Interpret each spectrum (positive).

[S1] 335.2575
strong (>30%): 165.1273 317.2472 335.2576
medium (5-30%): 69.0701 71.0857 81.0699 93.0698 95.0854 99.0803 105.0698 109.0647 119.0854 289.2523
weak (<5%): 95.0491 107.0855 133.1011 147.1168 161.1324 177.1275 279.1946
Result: Ion formula C21H35O3+; adduct and structure open. Estimated probability 0.99. It comes off at 6.7 min.
Assigned peaks: 335.2576: precursor; 317.2472: C21H33O2+; 289.2523: C20H33O+; 279.1946: C17H27O3+; 177.1275: C12H17O+; 165.1273: C11H17O+; 161.1324: C12H17+; 147.1168: C11H15+; 133.1011: C10H13+; 119.0854: C9H11+; 109.0647: C7H9O+; 107.0855: C8H11+; 105.0698: C8H9+; 99.0803: C6H11O+; 95.0854: C7H11+; 95.0491: C6H7O+; 93.0698: C7H9+; 81.0699: C6H9+; 71.0857: C5H11+; 69.0701: C5H9+

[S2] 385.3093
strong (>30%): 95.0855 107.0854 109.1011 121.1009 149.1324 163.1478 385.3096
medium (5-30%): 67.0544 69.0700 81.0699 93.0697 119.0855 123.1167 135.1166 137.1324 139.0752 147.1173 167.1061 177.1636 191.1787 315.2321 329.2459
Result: Ion formula C26H41O2+; adduct and structure open. Class: Steroids and steroid derivatives. Estimated probability 1.00. It comes off at 6.2 min.
Assigned peaks: 385.3096: precursor; 329.2459: C22H33O2+; 315.2321: C21H31O2+; 191.1787: C14H23+; 177.1636: C13H21+; 167.1061: C10H15O2+; 163.1478: C12H19+; 149.1324: C11H17+; 147.1173: C11H15+; 139.0752: C8H11O2+; 137.1324: C10H17+; 135.1166: C10H15+; 123.1167: C9H15+; 121.1009: C9H13+; 119.0855: C9H11+; 109.1011: C8H13+; 107.0854: C8H11+; 95.0855: C7H11+; 93.0697: C7H9+; 81.0699: C6H9+; 69.0700: C5H9+; 67.0544: C5H7+

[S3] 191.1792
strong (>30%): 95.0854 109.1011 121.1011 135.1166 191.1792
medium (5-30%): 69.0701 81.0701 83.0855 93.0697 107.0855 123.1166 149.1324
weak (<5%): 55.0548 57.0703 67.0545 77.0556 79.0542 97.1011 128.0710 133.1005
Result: Ion formula C14H23+; adduct and structure open. Estimated probability 1.00. It comes off at 5.2 min.
Assigned peaks: 191.1792: precursor; 149.1324: C11H17+; 135.1166: C10H15+; 133.1005: C10H13+; 123.1166: C9H15+; 121.1011: C9H13+; 109.1011: C8H13+; 107.0855: C8H11+; 97.1011: C7H13+; 95.0854: C7H11+; 93.0697: C7H9+; 83.0855: C6H11+; 81.0701: C6H9+; 79.0542: C6H7+; 69.0701: C5H9+; 67.0545: C5H7+; 57.0703: C4H9+; 55.0548: C4H7+

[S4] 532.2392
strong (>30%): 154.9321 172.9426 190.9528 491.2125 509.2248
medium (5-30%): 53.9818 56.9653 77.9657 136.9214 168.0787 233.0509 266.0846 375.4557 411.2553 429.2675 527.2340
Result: No confident match or formula. It comes off at 6.6 min.

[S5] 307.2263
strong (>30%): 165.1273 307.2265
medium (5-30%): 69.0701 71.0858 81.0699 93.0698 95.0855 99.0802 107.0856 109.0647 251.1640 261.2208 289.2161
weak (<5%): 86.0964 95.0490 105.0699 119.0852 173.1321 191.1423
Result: Ion formula C19H31O3+; adduct and structure open. Estimated probability 1.00. It comes off at 6.2 min.
Candidates for C19H30O3 [M+H]+, with the chance of each: 9-(3-methyl-5-pentylfuran-2-yl)non-8-enoic acid, CCCCCc1cc(C)c(C=CCCCCCCC(=O)O)o1 (0.17); none of these (0.83)
Assigned peaks: 307.2265: precursor; 289.2161: C19H29O2+; 261.2208: C18H29O+; 251.1640: C15H23O3+; 191.1423: C13H19O+; 173.1321: C13H17+; 165.1273: C11H17O+; 119.0852: C9H11+; 109.0647: C7H9O+; 107.0856: C8H11+; 105.0699: C8H9+; 99.0802: C6H11O+; 95.0855: C7H11+; 95.0490: C6H7O+; 93.0698: C7H9+; 81.0699: C6H9+; 71.0858: C5H11+; 69.0701: C5H9+

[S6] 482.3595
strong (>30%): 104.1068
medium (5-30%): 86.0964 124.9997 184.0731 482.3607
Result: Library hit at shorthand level: LPC O-16:0 | C24H52NO6P | [M+H]+. (ether lysophosphatidylcholine). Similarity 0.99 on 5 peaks. It comes off at 6.4 min.
Assigned peaks: 482.3607: precursor; 184.0731: C5H15NO4P+; 124.9997: C2H6O4P+; 104.1068: C5H14NO+; 86.0964: C5H12N+

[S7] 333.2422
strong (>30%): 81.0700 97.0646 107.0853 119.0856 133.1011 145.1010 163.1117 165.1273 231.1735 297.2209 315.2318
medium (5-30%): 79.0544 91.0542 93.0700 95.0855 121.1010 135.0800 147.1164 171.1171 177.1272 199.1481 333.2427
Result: Ion formula C21H33O3+; adduct and structure open. Estimated probability 1.00. It comes off at 5.5 min.
Assigned peaks: 333.2427: precursor; 315.2318: C21H31O2+; 297.2209: C21H29O+; 231.1735: C16H23O+; 199.1481: C15H19+; 177.1272: C12H17O+; 171.1171: C13H15+; 165.1273: C11H17O+; 163.1117: C11H15O+; 147.1164: C11H15+; 145.1010: C11H13+; 135.0800: C9H11O+; 133.1011: C10H13+; 121.1010: C9H13+; 119.0856: C9H11+; 107.0853: C8H11+; 97.0646: C6H9O+; 95.0855: C7H11+; 93.0700: C7H9+; 91.0542: C7H7+; 81.0700: C6H9+; 79.0544: C6H7+

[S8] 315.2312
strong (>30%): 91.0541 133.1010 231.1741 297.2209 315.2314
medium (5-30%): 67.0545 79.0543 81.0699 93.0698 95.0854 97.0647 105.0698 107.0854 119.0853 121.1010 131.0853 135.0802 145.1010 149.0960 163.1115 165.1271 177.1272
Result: Ion formula C21H31O2+; adduct and structure open. Estimated probability 0.99. It comes off at 6.5 min.
Assigned peaks: 315.2314: precursor; 297.2209: C21H29O+; 231.1741: C16H23O+; 177.1272: C12H17O+; 165.1271: C11H17O+; 163.1115: C11H15O+; 149.0960: C10H13O+; 145.1010: C11H13+; 135.0802: C9H11O+; 133.1010: C10H13+; 131.0853: C10H11+; 121.1010: C9H13+; 119.0853: C9H11+; 107.0854: C8H11+; 105.0698: C8H9+; 97.0647: C6H9O+; 95.0854: C7H11+; 93.0698: C7H9+; 91.0541: C7H7+; 81.0699: C6H9+; 79.0543: C6H7+; 67.0545: C5H7+

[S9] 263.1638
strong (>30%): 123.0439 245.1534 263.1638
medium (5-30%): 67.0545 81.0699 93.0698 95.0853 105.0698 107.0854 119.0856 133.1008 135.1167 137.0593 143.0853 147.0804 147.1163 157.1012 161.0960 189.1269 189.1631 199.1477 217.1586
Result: Ion formula C16H23O3+; adduct and structure open. Estimated probability 0.99. It comes off at 4.8 min.
Assigned peaks: 263.1638: precursor; 245.1534: C16H21O2+; 217.1586: C15H21O+; 199.1477: C15H19+; 189.1631: C14H21+; 189.1269: C13H17O+; 161.0960: C11H13O+; 157.1012: C12H13+; 147.1163: C11H15+; 147.0804: C10H11O+; 143.0853: C11H11+; 137.0593: C8H9O2+; 135.1167: C10H15+; 133.1008: C10H13+; 123.0439: C7H7O2+; 119.0856: C9H11+; 107.0854: C8H11+; 105.0698: C8H9+; 95.0853: C7H11+; 93.0698: C7H9+; 81.0699: C6H9+; 67.0545: C5H7+

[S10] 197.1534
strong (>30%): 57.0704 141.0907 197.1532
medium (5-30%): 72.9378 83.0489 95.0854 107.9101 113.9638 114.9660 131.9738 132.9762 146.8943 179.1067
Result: Ion C12H21O2+, likely [M+H]+ of C12H20O2; structure open. Estimated probability 0.95. It comes off at 5.8 min.
Candidates for C12H20O2 [M+H]+, with the chance of each: 2-tert-butyl-5,5-dimethylcyclohexane-1,3-dione, CC1(C)CC(=O)C(C(C)(C)C)C(=O)C1 (0.44); 5,5-dimethyl-3-(2-methylpropoxy)cyclohex-2-en-1-one, CC(C)COC1=CC(=O)CC(C)(C)C1 (0.06); none of these (0.50)
Assigned peaks: 197.1532: precursor; 141.0907: C8H13O2+; 95.0854: C7H11+; 83.0489: C5H7O+; 57.0704: C4H9+

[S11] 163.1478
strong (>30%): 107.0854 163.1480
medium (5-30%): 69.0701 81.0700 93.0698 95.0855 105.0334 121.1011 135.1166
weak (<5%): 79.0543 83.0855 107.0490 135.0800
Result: Ion formula C12H19+; adduct and structure open. Estimated probability 1.00. It comes off at 6.0 min.
Assigned peaks: 163.1480: precursor; 135.1166: C10H15+; 121.1011: C9H13+; 107.0854: C8H11+; 95.0855: C7H11+; 93.0698: C7H9+; 83.0855: C6H11+; 81.0700: C6H9+; 79.0543: C6H7+; 69.0701: C5H9+

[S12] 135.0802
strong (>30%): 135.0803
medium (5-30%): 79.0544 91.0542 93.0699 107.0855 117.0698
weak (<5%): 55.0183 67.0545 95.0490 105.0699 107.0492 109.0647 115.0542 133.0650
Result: Ion formula C9H11O+; adduct and structure open. Estimated probability 1.00. It comes off at 5.9 min.
Candidates for C9H12O2 [M+H-H2O]+, with the chance of each: 3a-hydroxy-5,6,7,7a-tetrahydro-4H-inden-1-one, O=C1C=CC2(O)CCCCC12 (0.04); 7-hydroxy-3a,4,5,6,7,7a-hexahydroinden-1-one, O=C1C=CC2CCCC(O)C12 (0.03); 3-(cyclohexen-1-yl)prop-2-enoic acid, O=C(O)C=CC1=CCCCC1 (0.03); none of these (0.90)
Assigned peaks: 135.0803: precursor; 117.0698: C9H9+; 109.0647: C7H9O+; 107.0855: C8H11+; 107.0492: C7H7O+; 105.0699: C8H9+; 95.0490: C6H7O+; 93.0699: C7H9+; 91.0542: C7H7+; 79.0544: C6H7+; 67.0545: C5H7+; 55.0183: C3H3O+

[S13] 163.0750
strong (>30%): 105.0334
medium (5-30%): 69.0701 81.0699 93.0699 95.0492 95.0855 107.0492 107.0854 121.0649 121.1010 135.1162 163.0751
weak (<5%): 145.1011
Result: Ion formula C10H11O2+; adduct and structure open. Estimated probability 1.00. It comes off at 6.6 min.
Assigned peaks: 163.0751: precursor; 121.0649: C8H9O+; 107.0854: C8H11+; 107.0492: C7H7O+; 105.0334: C7H5O+; 95.0492: C6H7O+; 93.0699: C7H9+; 81.0699: C6H9+

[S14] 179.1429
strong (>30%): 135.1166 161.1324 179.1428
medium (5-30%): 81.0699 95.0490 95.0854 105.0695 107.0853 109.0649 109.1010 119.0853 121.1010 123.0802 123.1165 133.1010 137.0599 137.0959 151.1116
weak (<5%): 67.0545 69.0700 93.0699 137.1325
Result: Ion formula C12H19O+; adduct and structure open. Estimated probability 1.00. It comes off at 4.5 min.
Assigned peaks: 179.1428: precursor; 161.1324: C12H17+; 151.1116: C10H15O+; 137.1325: C10H17+; 137.0959: C9H13O+; 135.1166: C10H15+; 133.1010: C10H13+; 123.1165: C9H15+; 123.0802: C8H11O+; 121.1010: C9H13+; 119.0853: C9H11+; 109.1010: C8H13+; 109.0649: C7H9O+; 107.0853: C8H11+; 105.0695: C8H9+; 95.0854: C7H11+; 95.0490: C6H7O+; 93.0699: C7H9+; 81.0699: C6H9+; 69.0700: C5H9+; 67.0545: C5H7+

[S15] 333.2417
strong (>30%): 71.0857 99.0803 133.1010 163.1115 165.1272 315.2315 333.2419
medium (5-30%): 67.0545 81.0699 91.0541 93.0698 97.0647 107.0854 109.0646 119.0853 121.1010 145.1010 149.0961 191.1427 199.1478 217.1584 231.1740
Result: Ion formula C21H33O3+; adduct and structure open. Estimated probability 1.00. It comes off at 6.5 min.
Assigned peaks: 333.2419: precursor; 315.2315: C21H31O2+; 231.1740: C16H23O+; 217.1584: C15H21O+; 199.1478: C15H19+; 191.1427: C13H19O+; 165.1272: C11H17O+; 163.1115: C11H15O+; 149.0961: C10H13O+; 145.1010: C11H13+; 133.1010: C10H13+; 121.1010: C9H13+; 119.0853: C9H11+; 109.0646: C7H9O+; 107.0854: C8H11+; 99.0803: C6H11O+; 97.0647: C6H9O+; 93.0698: C7H9+; 91.0541: C7H7+; 81.0699: C6H9+; 71.0857: C5H11+; 67.0545: C5H7+

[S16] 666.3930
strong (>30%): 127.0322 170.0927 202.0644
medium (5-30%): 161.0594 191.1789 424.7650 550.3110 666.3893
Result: No annotation. It comes off at 5.1 min.

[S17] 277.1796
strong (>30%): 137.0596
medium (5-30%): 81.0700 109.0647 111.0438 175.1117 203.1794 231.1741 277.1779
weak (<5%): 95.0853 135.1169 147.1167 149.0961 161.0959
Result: Ion formula C17H25O3+; adduct and structure open. Estimated probability 1.00. It comes off at 5.0 min.
Assigned peaks: 277.1779: precursor; 231.1741: C16H23O+; 203.1794: C15H23+; 175.1117: C12H15O+; 161.0959: C11H13O+; 149.0961: C10H13O+; 147.1167: C11H15+; 137.0596: C8H9O2+; 135.1169: C10H15+; 111.0438: C6H7O2+; 109.0647: C7H9O+; 95.0853: C7H11+; 81.0700: C6H9+

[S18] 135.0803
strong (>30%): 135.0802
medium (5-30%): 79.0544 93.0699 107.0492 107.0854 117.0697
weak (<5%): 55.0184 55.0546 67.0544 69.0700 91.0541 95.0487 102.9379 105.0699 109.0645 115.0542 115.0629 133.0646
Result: Ion formula C9H11O+; adduct and structure open. Estimated probability 1.00. It comes off at 5.0 min.
Assigned peaks: 135.0802: precursor; 117.0697: C9H9+; 109.0645: C7H9O+; 107.0854: C8H11+; 107.0492: C7H7O+; 105.0699: C8H9+; 95.0487: C6H7O+; 93.0699: C7H9+; 91.0541: C7H7+; 79.0544: C6H7+; 69.0700: C5H9+; 67.0544: C5H7+; 55.0546: C4H7+; 55.0184: C3H3O+

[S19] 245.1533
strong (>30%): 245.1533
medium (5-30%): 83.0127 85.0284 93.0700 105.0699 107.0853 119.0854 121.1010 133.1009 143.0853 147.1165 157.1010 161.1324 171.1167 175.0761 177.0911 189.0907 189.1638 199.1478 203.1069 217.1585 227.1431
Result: Ion formula C16H21O2+; adduct and structure open. Estimated probability 1.00. It comes off at 5.7 min.
Assigned peaks: 245.1533: precursor; 227.1431: C16H19O+; 217.1585: C15H21O+; 203.1069: C13H15O2+; 199.1478: C15H19+; 189.1638: C14H21+; 189.0907: C12H13O2+; 177.0911: C11H13O2+; 175.0761: C11H11O2+; 171.1167: C13H15+; 161.1324: C12H17+; 157.1010: C12H13+; 147.1165: C11H15+; 143.0853: C11H11+; 133.1009: C10H13+; 121.1010: C9H13+; 119.0854: C9H11+; 107.0853: C8H11+; 105.0699: C8H9+; 93.0700: C7H9+; 85.0284: C4H5O2+; 83.0127: C4H3O2+

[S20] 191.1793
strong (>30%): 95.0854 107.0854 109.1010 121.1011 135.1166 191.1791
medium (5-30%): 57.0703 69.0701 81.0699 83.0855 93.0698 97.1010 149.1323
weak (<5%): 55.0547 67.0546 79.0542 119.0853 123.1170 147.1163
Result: Ion formula C14H23+; adduct and structure open. Estimated probability 1.00. It comes off at 5.6 min.
Assigned peaks: 191.1791: precursor; 149.1323: C11H17+; 147.1163: C11H15+; 135.1166: C10H15+; 123.1170: C9H15+; 121.1011: C9H13+; 119.0853: C9H11+; 109.1010: C8H13+; 107.0854: C8H11+; 97.1010: C7H13+; 95.0854: C7H11+; 93.0698: C7H9+; 83.0855: C6H11+; 81.0699: C6H9+; 79.0542: C6H7+; 69.0701: C5H9+; 67.0546: C5H7+; 57.0703: C4H9+; 55.0547: C4H7+

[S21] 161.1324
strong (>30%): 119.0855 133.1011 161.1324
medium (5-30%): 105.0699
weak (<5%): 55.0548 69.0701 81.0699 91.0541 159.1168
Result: Ion formula C12H17+; adduct and structure open. Estimated probability 1.00. It comes off at 4.5 min.
Assigned peaks: 161.1324: precursor; 133.1011: C10H13+; 119.0855: C9H11+; 105.0699: C8H9+; 91.0541: C7H7+; 81.0699: C6H9+; 69.0701: C5H9+; 55.0548: C4H7+

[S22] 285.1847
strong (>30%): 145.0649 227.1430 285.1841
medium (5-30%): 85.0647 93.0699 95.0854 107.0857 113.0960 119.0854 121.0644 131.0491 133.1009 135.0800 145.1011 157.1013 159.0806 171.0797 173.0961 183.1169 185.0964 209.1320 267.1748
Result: Ion formula C19H25O2+; adduct and structure open. Estimated probability 1.00. It comes off at 5.5 min.
Assigned peaks: 285.1841: precursor; 267.1748: C19H23O+; 227.1430: C16H19O+; 209.1320: C16H17+; 185.0964: C13H13O+; 183.1169: C14H15+; 173.0961: C12H13O+; 171.0797: C12H11O+; 159.0806: C11H11O+; 157.1013: C12H13+; 145.1011: C11H13+; 145.0649: C10H9O+; 135.0800: C9H11O+; 133.1009: C10H13+; 131.0491: C9H7O+; 121.0644: C8H9O+; 119.0854: C9H11+; 113.0960: C7H13O+; 107.0857: C8H11+; 95.0854: C7H11+; 93.0699: C7H9+; 85.0647: C5H9O+

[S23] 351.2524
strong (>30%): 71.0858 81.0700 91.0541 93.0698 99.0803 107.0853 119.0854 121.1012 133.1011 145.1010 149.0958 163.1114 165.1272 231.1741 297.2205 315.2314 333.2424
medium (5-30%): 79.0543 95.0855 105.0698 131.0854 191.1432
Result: Ion formula C21H35O4+; adduct and structure open. Estimated probability 1.00. It comes off at 6.5 min.
Assigned peaks: 333.2424: C21H33O3+; 315.2314: C21H31O2+; 297.2205: C21H29O+; 231.1741: C16H23O+; 191.1432: C13H19O+; 165.1272: C11H17O+; 163.1114: C11H15O+; 149.0958: C10H13O+; 145.1010: C11H13+; 133.1011: C10H13+; 131.0854: C10H11+; 121.1012: C9H13+; 119.0854: C9H11+; 107.0853: C8H11+; 105.0698: C8H9+; 99.0803: C6H11O+; 95.0855: C7H11+; 93.0698: C7H9+; 91.0541: C7H7+; 81.0700: C6H9+; 79.0543: C6H7+; 71.0858: C5H11+

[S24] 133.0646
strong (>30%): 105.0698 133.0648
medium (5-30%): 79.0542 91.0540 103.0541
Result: Ion formula C9H9O+; adduct and structure open. May be an in-source fragment. Estimated probability 1.00. It comes off at 5.7 min.
Assigned peaks: 133.0648: precursor; 105.0698: C8H9+; 103.0541: C8H7+; 91.0540: C7H7+; 79.0542: C6H7+

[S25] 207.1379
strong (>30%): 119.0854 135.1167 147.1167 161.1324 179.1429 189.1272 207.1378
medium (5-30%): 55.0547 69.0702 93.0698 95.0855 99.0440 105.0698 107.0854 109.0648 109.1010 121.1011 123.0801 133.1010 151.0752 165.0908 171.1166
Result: Ion formula C13H19O2+; adduct and structure open. Estimated probability 1.00. It comes off at 4.5 min.
Assigned peaks: 207.1378: precursor; 189.1272: C13H17O+; 179.1429: C12H19O+; 171.1166: C13H15+; 165.0908: C10H13O2+; 161.1324: C12H17+; 151.0752: C9H11O2+; 147.1167: C11H15+; 135.1167: C10H15+; 133.1010: C10H13+; 123.0801: C8H11O+; 121.1011: C9H13+; 119.0854: C9H11+; 109.1010: C8H13+; 109.0648: C7H9O+; 107.0854: C8H11+; 105.0698: C8H9+; 99.0440: C5H7O2+; 95.0855: C7H11+; 93.0698: C7H9+; 69.0702: C5H9+; 55.0547: C4H7+

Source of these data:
Source given for the study: environmental samples
Instrument: Q Exactive
This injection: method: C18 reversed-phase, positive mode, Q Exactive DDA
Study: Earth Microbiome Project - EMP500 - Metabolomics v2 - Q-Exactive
